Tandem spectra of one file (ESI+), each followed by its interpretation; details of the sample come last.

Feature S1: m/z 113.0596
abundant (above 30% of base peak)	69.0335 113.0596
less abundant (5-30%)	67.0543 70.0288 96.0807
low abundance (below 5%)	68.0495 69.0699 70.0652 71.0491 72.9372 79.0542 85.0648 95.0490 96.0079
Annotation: Composition C6H9O2+; not identified further. Eluted at 3.2 min.
Peak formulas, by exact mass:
  m/z 113.0596 precursor
  m/z 95.0490 C6H7O+ (loss of H2O)
  m/z 71.0491 C4H7O+ (loss of C2H2O)
  m/z 69.0699 C5H9+ (loss of CO2)
  m/z 69.0335 C4H5O+ (loss of C2H4O)
  m/z 67.0543 C5H7+ (loss of CH2O2)
Possible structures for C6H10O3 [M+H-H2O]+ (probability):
  (Hydroxyethyl)methacrylate, C=C(C)C(=O)OCCO (0.39)
  not listed (0.61)

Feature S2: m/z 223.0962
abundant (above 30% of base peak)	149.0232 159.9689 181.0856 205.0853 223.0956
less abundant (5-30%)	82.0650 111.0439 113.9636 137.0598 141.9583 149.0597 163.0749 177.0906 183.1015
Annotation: C12H15O4+; most likely C12H14O4 as [M+H]+. No structure assigned. Eluted at 3.2 min.
Peak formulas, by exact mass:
  m/z 223.0956 precursor
  m/z 205.0853 C12H13O3+ (loss of H2O)
  m/z 181.0856 C10H13O3+ (loss of C2H2O)
  m/z 177.0906 C11H13O2+ (loss of CH2O2)
  m/z 163.0749 C10H11O2+ (loss of C2H4O2)
  m/z 149.0597 C9H9O2+ (loss of C3H6O2)
  m/z 149.0232 C8H5O3+ (loss of C4H10O)
  m/z 137.0598 C8H9O2+ (loss of C4H6O2)
  m/z 111.0439 C6H7O2+ (loss of C6H8O2)

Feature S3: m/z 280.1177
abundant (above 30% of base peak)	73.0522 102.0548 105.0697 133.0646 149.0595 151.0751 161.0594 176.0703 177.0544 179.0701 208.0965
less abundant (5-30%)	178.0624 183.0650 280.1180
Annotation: Composition C14H18NO5+; not identified further. Eluted at 3.3 min.
Peak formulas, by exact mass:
  m/z 280.1180 precursor
  m/z 208.0965 C11H14NO3+ (loss of C3H4O2)
  m/z 183.0650 C9H11O4+ (loss of C5H7NO)
  m/z 179.0701 C10H11O3+ (loss of C4H7NO2)
  m/z 178.0624 C10H10O3+•
  m/z 177.0544 C10H9O3+ (loss of C4H9NO2)
  m/z 176.0703 C10H10NO2+ (loss of C4H8O3)
  m/z 161.0594 C10H9O2+ (loss of C4H9NO3)
  m/z 151.0751 C9H11O2+ (loss of C5H7NO3)
  m/z 149.0595 C9H9O2+ (loss of C5H9NO3)
  m/z 133.0646 C9H9O+ (loss of C5H9NO4)
  m/z 105.0697 C8H9+ (loss of C6H9NO5)
  m/z 102.0548 C4H8NO2+ (loss of C10H10O3)

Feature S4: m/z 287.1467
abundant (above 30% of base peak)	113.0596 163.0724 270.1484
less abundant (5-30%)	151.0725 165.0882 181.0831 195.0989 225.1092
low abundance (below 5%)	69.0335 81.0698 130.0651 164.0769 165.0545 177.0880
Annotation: No annotation. Eluted at 3.3 min.

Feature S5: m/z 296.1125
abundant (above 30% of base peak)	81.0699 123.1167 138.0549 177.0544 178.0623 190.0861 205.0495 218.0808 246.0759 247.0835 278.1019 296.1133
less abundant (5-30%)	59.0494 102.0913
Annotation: Composition C14H18NO6+; not identified further. Eluted at 3.2 min.
Peak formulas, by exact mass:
  m/z 296.1133 precursor
  m/z 278.1019 C14H16NO5+ (loss of H2O)
  m/z 247.0835 C13H13NO4+•
  m/z 246.0759 C13H12NO4+ (loss of CH6O2)
  m/z 218.0808 C12H12NO3+ (loss of C2H6O3)
  m/z 205.0495 C11H9O4+ (loss of C3H9NO2)
  m/z 190.0861 C11H12NO2+ (loss of C3H6O4)
  m/z 178.0623 C10H10O3+•
  m/z 177.0544 C10H9O3+ (loss of C4H9NO3)
  m/z 138.0549 C7H8NO2+ (loss of C7H10O4)
  m/z 123.1167 C9H15+ (loss of C5H3NO6)
  m/z 102.0913 C5H12NO+ (loss of C9H6O5)
  m/z 81.0699 C6H9+
  m/z 59.0494 C3H7O+

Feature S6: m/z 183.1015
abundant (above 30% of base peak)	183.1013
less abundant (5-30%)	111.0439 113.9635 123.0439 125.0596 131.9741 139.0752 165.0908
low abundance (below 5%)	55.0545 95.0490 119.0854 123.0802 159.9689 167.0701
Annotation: Composition C10H15O3+; not identified further. Eluted at 3.3 min.
Peak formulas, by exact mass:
  m/z 183.1013 precursor
  m/z 167.0701 C9H11O3+ (loss of CH4)
  m/z 165.0908 C10H13O2+ (loss of H2O)
  m/z 139.0752 C8H11O2+ (loss of C2H4O)
  m/z 125.0596 C7H9O2+ (loss of C3H6O)
  m/z 123.0802 C8H11O+ (loss of C2H4O2)
  m/z 123.0439 C7H7O2+ (loss of C3H8O)
  m/z 119.0854 C9H11+ (loss of CH2O2 + H2O)
  m/z 111.0439 C6H7O2+ (loss of C4H8O)
  m/z 95.0490 C6H7O+ (loss of C4H8O2)
  m/z 55.0545 C4H7+ (loss of C6H8O3)

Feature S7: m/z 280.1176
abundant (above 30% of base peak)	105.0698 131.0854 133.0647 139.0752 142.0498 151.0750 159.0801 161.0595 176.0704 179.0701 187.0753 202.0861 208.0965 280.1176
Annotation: Composition C14H18NO5+; not identified further. Eluted at 3.1 min.
Peak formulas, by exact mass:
  m/z 280.1176 precursor
  m/z 208.0965 C11H14NO3+ (loss of C3H4O2)
  m/z 202.0861 C12H12NO2+ (loss of C2H6O3)
  m/z 187.0753 C12H11O2+ (loss of C2H7NO3)
  m/z 179.0701 C10H11O3+ (loss of C4H7NO2)
  m/z 176.0704 C10H10NO2+ (loss of C4H8O3)
  m/z 161.0595 C10H9O2+ (loss of C4H9NO3)
  m/z 159.0801 C11H11O+ (loss of C3H7NO4)
  m/z 151.0750 C9H11O2+ (loss of C5H7NO3)
  m/z 142.0498 C6H8NO3+ (loss of C8H10O2)
  m/z 139.0752 C8H11O2+ (loss of C6H7NO3)
  m/z 133.0647 C9H9O+ (loss of C5H9NO4)
  m/z 131.0854 C10H11+ (loss of C4H7NO5)
  m/z 105.0698 C8H9+ (loss of C6H9NO5)

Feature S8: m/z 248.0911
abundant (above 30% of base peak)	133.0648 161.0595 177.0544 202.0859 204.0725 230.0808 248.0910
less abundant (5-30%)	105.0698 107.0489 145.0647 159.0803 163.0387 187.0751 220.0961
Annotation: Composition C13H14NO4+; not identified further. Eluted at 3.3 min.
Peak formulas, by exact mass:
  m/z 248.0910 precursor
  m/z 230.0808 C13H12NO3+ (loss of H2O)
  m/z 220.0961 C12H14NO3+ (loss of CO)
  m/z 202.0859 C12H12NO2+ (loss of CH2O2)
  m/z 187.0751 C12H11O2+ (loss of CH3NO2)
  m/z 177.0544 C10H9O3+ (loss of C3H5NO)
  m/z 163.0387 C9H7O3+ (loss of C4H7NO)
  m/z 161.0595 C10H9O2+ (loss of C3H5NO2)
  m/z 159.0803 C11H11O+ (loss of C2H3NO3)
  m/z 145.0647 C10H9O+ (loss of C3H5NO3)
  m/z 133.0648 C9H9O+ (loss of C4H5NO3)
  m/z 107.0489 C7H7O+ (loss of C6H7NO3)
  m/z 105.0698 C8H9+ (loss of C5H5NO4)

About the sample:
Organism: Alternaria
Mass spectrometer: Q Exactive
Material: fungal culture extract
Extract: ethyl acetate
Time: 3 weeks
Method: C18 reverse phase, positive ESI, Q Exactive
Project: Chemical and Genetic Fungal Diversity
Keywords: LCMS, ALTERNARIA
